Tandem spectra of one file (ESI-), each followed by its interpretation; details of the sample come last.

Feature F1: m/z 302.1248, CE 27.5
59.0139  601 (C2H3O2-); 110.0613  230 (C6H8NO-); 111.0453  501 (C6H7O2-); 113.0247  101 (C5H5O3-); 128.0719  507 (C6H10NO2-); 129.0560  101 (C6H9O3-); 137.0246  426 (C7H5O3-); 139.0404  151 (C7H7O3-); 140.0437  131; 146.0824  738 (C6H12NO3-); 155.0353  362 (C7H7O4-); 170.0826  210 (C8H12NO3-); 173.0457  136 (C7H9O5-); 184.0618  201 (C8H10NO4-); 188.0930  221 (C8H14NO4-); 240.1242  109 (C12H18NO4-); 284.1143  563 (C13H18NO6-); 302.1248  999 (C13H20NO7- (precursor))
Assignment: C13H20NO7-; most likely C13H21NO7 as [M-H]-. No structure assigned.

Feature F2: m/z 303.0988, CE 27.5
68.0142  60 (C3H2NO-); 68.9982  60 (C3HO2-); 96.0094  42 (C4H2NO2-); 97.0171  48; 98.0249  736 (C4H4NO2-); 109.0296  53 (C6H5O2-); 110.0249  163 (C5H4NO2-); 116.0507  245 (C8H6N-); 130.0511  150 (C5H8NO3-); 167.0355  48 (C8H7O4-); 227.0828  999 (C13H11N2O2-); 228.0853  59
Assignment: The ion is C15H15N2O5-.

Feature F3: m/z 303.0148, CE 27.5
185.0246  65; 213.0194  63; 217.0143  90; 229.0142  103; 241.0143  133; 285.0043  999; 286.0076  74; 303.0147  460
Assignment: C14H7O8-; most likely C14H8O8 as [M-H]-. No structure assigned.
Candidates for C14H8O8 [M-H]-, with the chance of each: O=C(O)c1c(O)c(O)cc2oc3cc(O)cc(O)c3c(=O)c12 (in silico) (0.15); O=c1oc2c(O)c(O)cc3c2c2c(c(O)c(O)cc12)OC3O (0.04); not listed (0.81)

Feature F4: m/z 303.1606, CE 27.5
65.0031  78 (C4HO-); 135.0454  136 (C8H7O2-); 136.0534  92; 144.0585  90; 150.0321  42; 157.0659  54 (C11H9O-); 159.0816  77 (C11H11O-); 171.0819  41 (C12H11O-); 173.0975  87 (C12H13O-); 176.0112  58; 217.1227  82 (C14H17O2-); 241.1602  73 (C17H21O-); 259.1703  143 (C17H23O2-); 285.1497  999 (C18H21O3-); 286.1532  77; 303.1603  933 (C18H23O4- (precursor))
Assignment: C18H23O4-; most likely C18H24O4 as [M-H]-. No structure assigned.
Candidates for C18H24O4 [M-H]-, with the chance of each: CC(C)=CCCC(C)=CCc1c(O)cc(C)c(C(=O)O)c1O (0.44); CC(C)=CCCC(C)=CCc1c(O)cc(O)c(C(=O)O)c1C (0.05); CC1=C(Cc2c(O)cc(C)c(C(=O)O)c2O)CCC(C)(C)C1 (0.05); not listed (0.46)

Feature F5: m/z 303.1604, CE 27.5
189.0923  755 (C12H13O2-); 190.0958  37; 201.0924  182 (C13H13O2-); 259.1704  660 (C17H23O2-); 260.1740  60; 303.1605  999 (C18H23O4- (precursor))
Assignment: C18H23O4-; most likely C18H24O4 as [M-H]-. No structure assigned.
Candidates for C18H24O4 [M-H]-, with the chance of each: COc1c(CC=C(C)C)cc(C(=O)O)c(O)c1CC=C(C)C (in silico) (0.12); COc1c(C(=O)O)cc(CC=C(C)C)c(O)c1CC=C(C)C (in silico) (0.08); not listed (0.80)

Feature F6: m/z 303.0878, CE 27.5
65.0397  51 (C5H5-); 79.0553  46 (C6H7-); 109.0296  356 (C6H5O2-); 121.0297  145 (C7H5O2-); 123.0454  104 (C7H7O2-); 137.0246  228 (C7H5O3-); 148.0169  120; 149.0246  175 (C8H5O3-); 165.0195  119 (C8H5O4-); 167.0351  999 (C8H7O4-); 168.0384  40; 193.0506  44 (C10H9O4-); 285.0772  96 (C16H13O5-); 303.0876  377 (C16H15O6- (precursor))
Assignment: The ion is C16H15O6-.

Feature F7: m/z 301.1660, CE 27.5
165.1285  41 (C11H17O-); 183.1392  999 (C11H19O2-); 184.1425  61; 227.1289  44 (C12H19O4-); 301.1662  104 (C15H25O6- (precursor))
Assignment: C15H25O6-; most likely C15H26O6 as [M-H]-. No structure assigned.

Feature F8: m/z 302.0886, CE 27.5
59.0139  167 (C2H3O2-); 71.0139  72 (C3H3O2-); 112.0406  363 (C5H6NO2-); 124.0406  307 (C6H6NO2-); 135.0299  47 (C4H7O5-); 140.0719  176 (C7H10NO2-); 184.0616  999 (C8H10NO4-); 185.0651  42
Assignment: C12H16NO8-; most likely C12H17NO8 as [M-H]-. No structure assigned.

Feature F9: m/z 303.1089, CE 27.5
127.0766  171 (C7H11O2-); 171.0664  999 (C8H11O4-); 172.0697  40
Assignment: The ion is C13H19O8-.

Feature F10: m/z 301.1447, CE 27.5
93.0347  46 (C6H5O-); 121.0297  72 (C7H5O2-); 122.0377  70 (C7H6O2-•); 135.0455  40 (C8H7O2-); 148.0169  26; 149.0246  305 (C8H5O3-); 150.0324  33 (C8H6O3-•); 151.0037  42; 161.0246  174 (C9H5O3-); 175.0403  28 (C10H7O3-); 175.0767  60 (C11H11O2-); 189.0559  38 (C11H9O3-); 203.0717  50 (C12H11O3-); 229.1599  44 (C16H21O-); 245.1549  136 (C16H21O2-); 257.1550  48 (C17H21O2-); 273.1501  278 (C17H21O3-); 301.1451  999 (C18H21O4- (precursor))
Assignment: C18H21O4-; most likely C18H22O4 as [M-H]-. No structure assigned.

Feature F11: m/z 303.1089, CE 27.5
59.0139  90 (C2H3O2-); 71.0139  54 (C3H3O2-); 85.0296  43 (C4H5O2-); 113.0248  60 (C5H5O3-); 127.0767  240 (C7H11O2-); 171.0665  999 (C8H11O4-)
Assignment: C13H19O8-; most likely C13H20O8 as [M-H]-. No structure assigned.

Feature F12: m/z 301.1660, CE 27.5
57.0345  45 (C3H5O-); 59.0139  999 (C2H3O2-); 124.0533  51; 130.0879  87; 139.0767  253 (C8H11O2-); 151.0763  68 (C9H11O2-); 169.0869  47 (C9H13O3-); 179.1078  71 (C11H15O2-); 223.1337  83 (C13H19O3-); 241.1447  569 (C13H21O4-)
Assignment: The ion is C15H25O6-.

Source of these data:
Study organism: Amorpha fruticosa
Acquired on: Q Exactive
Data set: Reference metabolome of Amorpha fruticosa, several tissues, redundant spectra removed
